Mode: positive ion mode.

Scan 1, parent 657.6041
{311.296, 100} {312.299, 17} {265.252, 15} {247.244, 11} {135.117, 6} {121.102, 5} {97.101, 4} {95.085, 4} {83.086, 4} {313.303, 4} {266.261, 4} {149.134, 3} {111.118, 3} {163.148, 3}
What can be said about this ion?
The ion is C40H81O6+. Elutes at 435 s.
Fragment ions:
- 97.101 C7H13+
- 121.102 C9H13+
- 135.117 C10H15+
- 265.252 C18H33O+
- 311.296 C20H39O2+

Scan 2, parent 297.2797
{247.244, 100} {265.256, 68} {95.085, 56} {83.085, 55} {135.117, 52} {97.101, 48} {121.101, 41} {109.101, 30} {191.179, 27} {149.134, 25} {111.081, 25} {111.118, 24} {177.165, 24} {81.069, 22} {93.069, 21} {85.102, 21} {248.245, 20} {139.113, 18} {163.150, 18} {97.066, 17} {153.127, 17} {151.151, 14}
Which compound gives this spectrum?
The ion is C19H37O2+. Elutes at 500 s.
Fragment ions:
- 81.069 C6H9+
- 83.085 C6H11+
- 85.102 C6H13+
- 93.069 C7H9+
- 95.085 C7H11+
- 97.101 C7H13+
- 109.101 C8H13+
- 111.081 C7H11O+
- 111.118 C8H15+
- 121.101 C9H13+
- 135.117 C10H15+
- 153.127 C10H17O+
- 247.244 C18H31+

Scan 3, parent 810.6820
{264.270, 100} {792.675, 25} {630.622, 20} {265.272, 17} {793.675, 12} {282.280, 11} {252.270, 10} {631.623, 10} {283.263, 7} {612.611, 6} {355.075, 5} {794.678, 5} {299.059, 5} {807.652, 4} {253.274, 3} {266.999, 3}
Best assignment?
Level 3: HexCer 18:1;O2/24:1 | C48H91NO8 | [M+H]+. Elutes at 568 s.
Fragment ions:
- 252.270 C17H34N+
- 264.270 C18H34N+
- 282.280 C18H36NO+
- 283.263 C18H35O2+
- 612.611 C42H78NO+
- 630.622 C42H80NO2+
- 792.675 C48H90NO7+

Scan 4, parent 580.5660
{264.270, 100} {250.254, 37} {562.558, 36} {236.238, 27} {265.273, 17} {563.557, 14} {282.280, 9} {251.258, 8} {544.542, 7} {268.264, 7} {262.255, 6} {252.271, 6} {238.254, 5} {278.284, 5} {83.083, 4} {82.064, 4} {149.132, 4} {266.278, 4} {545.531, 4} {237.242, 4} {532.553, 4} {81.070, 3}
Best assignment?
Fragments are those of a ceramide. Mass fits Cer 37:1;O2, C37H73NO3, as [M+H]+. Elutes at 581 s.
Fragment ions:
- 236.238 C16H30N+
- 238.254 C16H32N+
- 250.254 C17H32N+
- 262.255 C18H32N+
- 264.270 C18H34N+
- 268.264 C17H34NO+
- 278.284 C19H36N+
- 282.280 C18H36NO+
- 562.558 C37H72NO2+

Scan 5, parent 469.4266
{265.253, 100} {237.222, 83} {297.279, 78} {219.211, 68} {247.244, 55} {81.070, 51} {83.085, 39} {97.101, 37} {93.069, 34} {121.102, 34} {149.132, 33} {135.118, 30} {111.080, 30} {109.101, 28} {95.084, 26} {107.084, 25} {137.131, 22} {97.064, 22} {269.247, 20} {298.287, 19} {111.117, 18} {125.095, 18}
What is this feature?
Ion C29H57O4+, likely [M+H]+ of C29H56O4; structure open. Elutes at 591 s.
Chance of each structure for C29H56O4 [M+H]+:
- 12-hydroxy stearic acid-C10:0, CCCCCCCCCC(=O)OC(CCCCCCC)CCCCCCCCCCC(=O)O 0.06
- methyl 10-decanoyloxyoctadecanoate, CCCCCCCCCC(=O)OC(CCCCCCCC)CCCCCCCCC(=O)OC 0.04
- other 0.90
Fragment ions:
- 81.070 C6H9+
- 83.085 C6H11+
- 93.069 C7H9+
- 97.064 C6H9O+
- 97.101 C7H13+
- 109.101 C8H13+
- 111.080 C7H11O+
- 111.117 C8H15+
- 121.102 C9H13+
- 135.118 C10H15+
- 149.132 C11H17+
- 219.211 C16H27+
- 237.222 C16H29O+
- 247.244 C18H31+
- 265.253 C18H33O+
- 269.247 C17H33O2+
- 297.279 C19H37O2+

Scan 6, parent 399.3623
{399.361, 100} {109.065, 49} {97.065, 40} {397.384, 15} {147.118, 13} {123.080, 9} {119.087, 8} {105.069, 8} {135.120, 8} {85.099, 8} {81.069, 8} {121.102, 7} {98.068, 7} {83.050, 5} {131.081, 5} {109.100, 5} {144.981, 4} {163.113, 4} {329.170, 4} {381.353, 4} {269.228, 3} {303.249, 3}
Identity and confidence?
The ion is C28H47O+. Elutes at 568 s.
Chance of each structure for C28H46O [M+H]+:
- CCC(C)CCCC(C)C1CCC2C3CCC4=CC(=O)CCC4(C)C3CCC12C 0.21
- campest-4-en-3-one, CC(C)C(C)CCC(C)C1CCC2C3CCC4=CC(=O)CCC4(C)C3CCC12C 0.16
- CCC(CCCC(C)C)C1CCC2C3CCC4=CC(=O)CCC4(C)C3CCC12C 0.06
- CCC(CCCC1CCC2C3CCC4=CC(=O)CCC4(C)C3CCC12C)C(C)C 0.06
- CC(C)CCCC(C)C1CCC2C3C(C)CC4=CC(=O)CCC4(C)C3CCC12C 0.06
- other 0.45
Fragment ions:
- 81.069 C6H9+
- 83.050 C5H7O+
- 97.065 C6H9O+
- 109.065 C7H9O+
- 121.102 C9H13+
- 123.080 C8H11O+
- 147.118 C11H15+
- 163.113 C11H15O+
- 381.353 C28H45+
- 399.361 C28H47O+ (precursor)

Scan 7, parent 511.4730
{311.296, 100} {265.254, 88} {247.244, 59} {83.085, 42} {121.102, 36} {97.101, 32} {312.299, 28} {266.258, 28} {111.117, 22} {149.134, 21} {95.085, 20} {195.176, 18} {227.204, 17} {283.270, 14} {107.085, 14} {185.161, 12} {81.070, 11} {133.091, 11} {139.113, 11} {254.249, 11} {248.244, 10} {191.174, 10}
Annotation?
The ion is C32H63O4+. Elutes at 590 s.
Fragment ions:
- 81.070 C6H9+
- 95.085 C7H11+
- 97.101 C7H13+
- 107.085 C8H11+
- 111.117 C8H15+
- 121.102 C9H13+
- 139.113 C9H15O+
- 149.134 C11H17+
- 247.244 C18H31+
- 265.254 C18H33O+
- 311.296 C20H39O2+

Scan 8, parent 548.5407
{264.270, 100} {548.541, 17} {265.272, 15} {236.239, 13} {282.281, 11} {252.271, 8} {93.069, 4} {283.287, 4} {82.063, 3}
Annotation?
The ion is C36H70NO2+. Another ion of the same compound would help confirm this. Elutes at 537 s.
Fragment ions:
- 93.069 C7H9+
- 236.239 C16H30N+
- 264.270 C18H34N+
- 548.541 C36H70NO2+ (precursor)

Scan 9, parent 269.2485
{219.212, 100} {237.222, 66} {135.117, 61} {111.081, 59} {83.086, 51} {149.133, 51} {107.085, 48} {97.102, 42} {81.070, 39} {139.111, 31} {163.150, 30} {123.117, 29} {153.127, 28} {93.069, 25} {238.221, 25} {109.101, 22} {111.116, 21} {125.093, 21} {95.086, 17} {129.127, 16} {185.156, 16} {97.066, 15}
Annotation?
The ion is C17H33O2+. Elutes at 465 s.
Chance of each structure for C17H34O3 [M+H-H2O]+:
- methyl 7-hydroxyhexadecanoate, CCCCCCCCCC(O)CCCCCC(=O)OC 0.07
- methyl 10-hydroxyhexadecanoate, CCCCCCC(O)CCCCCCCCC(=O)OC 0.07
- methyl 8-hydroxyhexadecanoate, CCCCCCCCC(O)CCCCCCC(=O)OC 0.06
- methyl 6-hydroxyhexadecanoate, CCCCCCCCCCC(O)CCCCC(=O)OC 0.05
- methyl 9-hydroxyhexadecanoate, CCCCCCCC(O)CCCCCCCC(=O)OC 0.03
- other 0.72
Fragment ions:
- 81.070 C6H9+
- 83.086 C6H11+
- 93.069 C7H9+
- 95.086 C7H11+
- 97.102 C7H13+
- 107.085 C8H11+
- 109.101 C8H13+
- 111.081 C7H11O+
- 111.116 C8H15+
- 123.117 C9H15+
- 129.127 C8H17O+
- 135.117 C10H15+
- 153.127 C10H17O+
- 219.212 C16H27+
- 237.222 C16H29O+

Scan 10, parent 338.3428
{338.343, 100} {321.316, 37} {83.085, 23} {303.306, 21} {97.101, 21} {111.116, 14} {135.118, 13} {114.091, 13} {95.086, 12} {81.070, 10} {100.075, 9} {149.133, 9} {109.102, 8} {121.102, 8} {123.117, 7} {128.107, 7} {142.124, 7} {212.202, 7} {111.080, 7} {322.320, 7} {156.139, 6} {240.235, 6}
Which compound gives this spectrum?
C22H43NO, seen as [M+H]+: FA 22:1 amide. Elutes at 486 s.
Fragment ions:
- 81.070 C6H9+
- 83.085 C6H11+
- 95.086 C7H11+
- 97.101 C7H13+
- 100.075 C5H10NO+
- 109.102 C8H13+
- 111.080 C7H11O+
- 111.116 C8H15+
- 114.091 C6H12NO+
- 121.102 C9H13+
- 123.117 C9H15+
- 128.107 C7H14NO+
- 135.118 C10H15+
- 149.133 C11H17+
- 156.139 C9H18NO+
- 212.202 C13H26NO+
- 303.306 C22H39+
- 321.316 C22H41O+
- 338.343 C22H44NO+ (precursor)

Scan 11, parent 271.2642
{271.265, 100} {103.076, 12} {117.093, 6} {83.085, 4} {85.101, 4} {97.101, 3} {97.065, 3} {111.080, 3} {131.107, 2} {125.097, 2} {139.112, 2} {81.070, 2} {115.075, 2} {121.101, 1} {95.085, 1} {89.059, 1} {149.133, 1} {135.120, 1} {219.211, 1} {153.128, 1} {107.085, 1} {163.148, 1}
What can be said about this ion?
The ion is C17H35O2+. Elutes at 495 s.
Fragment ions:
- 81.070 C6H9+
- 83.085 C6H11+
- 85.101 C6H13+
- 95.085 C7H11+
- 97.065 C6H9O+
- 97.101 C7H13+
- 103.076 C5H11O2+
- 107.085 C8H11+
- 115.075 C6H11O2+
- 121.101 C9H13+
- 125.097 C8H13O+
- 131.107 C7H15O2+
- 139.112 C9H15O+
- 149.133 C11H17+
- 219.211 C16H27+
- 271.265 C17H35O2+ (precursor)

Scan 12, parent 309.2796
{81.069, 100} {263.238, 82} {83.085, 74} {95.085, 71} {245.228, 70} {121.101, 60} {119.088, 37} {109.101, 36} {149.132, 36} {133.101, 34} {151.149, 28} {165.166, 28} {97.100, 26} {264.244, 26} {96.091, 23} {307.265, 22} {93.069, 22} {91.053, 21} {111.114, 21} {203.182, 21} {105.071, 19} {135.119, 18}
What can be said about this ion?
Ion C20H37O2+, likely [M+H]+ of C20H36O2; structure open. Elutes at 490 s.
Fragment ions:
- 81.069 C6H9+
- 83.085 C6H11+
- 93.069 C7H9+
- 95.085 C7H11+
- 97.100 C7H13+
- 109.101 C8H13+
- 121.101 C9H13+
- 133.101 C10H13+
- 149.132 C11H17+
- 151.149 C11H19+
- 263.238 C18H31O+

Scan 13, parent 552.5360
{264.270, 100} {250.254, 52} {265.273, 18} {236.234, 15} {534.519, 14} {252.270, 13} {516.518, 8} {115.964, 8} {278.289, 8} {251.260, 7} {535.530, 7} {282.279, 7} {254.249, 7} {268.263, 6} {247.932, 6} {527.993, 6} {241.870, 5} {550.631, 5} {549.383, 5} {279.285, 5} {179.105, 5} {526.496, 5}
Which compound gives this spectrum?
Cer 35:1;O2, C35H69NO3, [M+H]+; ceramide by its class-specific fragments. Sum composition; the individual chains are not resolved. Elutes at 481 s.
Fragment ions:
- 250.254 C17H32N+
- 254.249 C16H32NO+
- 264.270 C18H34N+
- 268.263 C17H34NO+
- 282.279 C18H36NO+

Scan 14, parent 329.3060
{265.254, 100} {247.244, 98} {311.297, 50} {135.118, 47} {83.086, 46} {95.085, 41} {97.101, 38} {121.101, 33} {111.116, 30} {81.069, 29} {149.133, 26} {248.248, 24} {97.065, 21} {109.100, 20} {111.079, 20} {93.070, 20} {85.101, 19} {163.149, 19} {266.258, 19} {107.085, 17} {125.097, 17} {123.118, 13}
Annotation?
Level 3: related to MG 18:1, with -CO (-27.9949 Da). Likely C20H40O3, observed as [M+H]+. The scaffold is a hypothesis. Elutes at 435 s.
Fragment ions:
- 81.069 C6H9+
- 83.086 C6H11+
- 85.101 C6H13+
- 93.070 C7H9+
- 95.085 C7H11+
- 97.065 C6H9O+
- 97.101 C7H13+
- 107.085 C8H11+
- 109.100 C8H13+
- 111.116 C8H15+
- 121.101 C9H13+
- 125.097 C8H13O+
- 135.118 C10H15+
- 149.133 C11H17+
- 163.149 C12H19+
- 247.244 C18H31+
- 265.254 C18H33O+
- 311.297 C20H39O2+

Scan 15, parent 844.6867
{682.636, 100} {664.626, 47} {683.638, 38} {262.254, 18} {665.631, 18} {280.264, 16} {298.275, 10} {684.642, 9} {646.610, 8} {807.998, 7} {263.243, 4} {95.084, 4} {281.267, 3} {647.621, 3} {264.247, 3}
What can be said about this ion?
Ion C48H94NO10+, likely [M+H]+ of C48H93NO10; structure open. Elutes at 521 s.
Fragment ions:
- 262.254 C18H32N+
- 280.264 C18H34NO+
- 298.275 C18H36NO2+
- 664.626 C42H82NO4+
- 682.636 C42H84NO5+

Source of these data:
Source: Homo sapiens
Instrument: maXis
Preparation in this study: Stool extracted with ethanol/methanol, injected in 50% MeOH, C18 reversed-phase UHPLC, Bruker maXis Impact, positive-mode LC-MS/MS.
Recent antibiotic use: <1 month
Material: stool
Clinical group: rotavirus vaccine non-responder
Extract: ethanol extraction
Title: CMI - UVA Fecal Metabolomics 10.11.2018
Accession: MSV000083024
